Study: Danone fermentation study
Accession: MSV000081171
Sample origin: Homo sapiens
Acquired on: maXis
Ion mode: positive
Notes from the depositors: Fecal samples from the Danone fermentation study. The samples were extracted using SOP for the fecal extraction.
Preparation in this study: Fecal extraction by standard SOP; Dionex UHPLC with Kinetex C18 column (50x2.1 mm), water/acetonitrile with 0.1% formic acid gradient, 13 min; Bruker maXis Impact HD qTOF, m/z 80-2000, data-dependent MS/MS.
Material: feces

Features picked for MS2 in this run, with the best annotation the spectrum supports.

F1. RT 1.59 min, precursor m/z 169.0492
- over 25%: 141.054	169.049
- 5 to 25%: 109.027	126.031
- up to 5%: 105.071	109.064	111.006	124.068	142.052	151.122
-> C8H9O4+; most likely C8H8O4 as [M+H]+. No structure assigned.
Peak assignments: m/z 126.031 C6H6O3+•; m/z 141.054 C7H9O3+; m/z 169.049 C8H9O4+ (precursor)
Possible structures for C8H8O4 [M+H]+ (probability): 2,6-Dimethoxyquinone, COC1=CC(=O)C=C(OC)C1=O (0.35); 3-methoxy-6-methylcyclohex-5-ene-1,2,4-trione, COC1C(=O)C=C(C)C(=O)C1=O (0.07); not listed (0.58)

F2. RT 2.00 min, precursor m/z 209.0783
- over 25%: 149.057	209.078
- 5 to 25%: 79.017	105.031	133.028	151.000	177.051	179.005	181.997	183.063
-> Ion formula C9H14NaO4+; adduct and structure open.
Peak assignments: m/z 79.017 C5H3O+; m/z 105.031 C5H6NaO+; m/z 149.057 C7H10NaO2+; m/z 151.000 C5H4NaO4+; m/z 183.063 C7H12NaO4+; m/z 209.078 C9H14NaO4+ (precursor)

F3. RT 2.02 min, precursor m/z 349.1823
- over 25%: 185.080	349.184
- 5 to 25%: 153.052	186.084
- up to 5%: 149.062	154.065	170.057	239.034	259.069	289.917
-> Unknown.

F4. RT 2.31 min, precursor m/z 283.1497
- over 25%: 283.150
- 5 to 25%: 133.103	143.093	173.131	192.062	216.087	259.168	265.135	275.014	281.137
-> Unassigned.

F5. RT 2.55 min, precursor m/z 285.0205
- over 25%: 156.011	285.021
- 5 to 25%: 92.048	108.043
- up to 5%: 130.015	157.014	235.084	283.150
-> Best structure, with high confidence: Sulfachloropyridazine, Nc1ccc(S(=O)(=O)Nc2ccc(Cl)nn2)cc1 (C10H9ClN4O2S, [M+H]+). Class: Benzene and substituted derivatives.
Peak assignments: m/z 108.043 C6H6NO+; m/z 156.011 C6H6NO2S+ (*S(=O)(=O)c1ccc(N)cc1); m/z 285.021 C10H10ClN4O2S+ (precursor)
Possible structures for C10H9ClN4O2S [M+H]+ (probability): Sulfachloropyridazine, Nc1ccc(S(=O)(=O)Nc2ccc(Cl)nn2)cc1 (0.91); Sulfaclozine, Nc1ccc(S(=O)(=O)Nc2cncc(Cl)n2)cc1 (0.04); not listed (0.05)
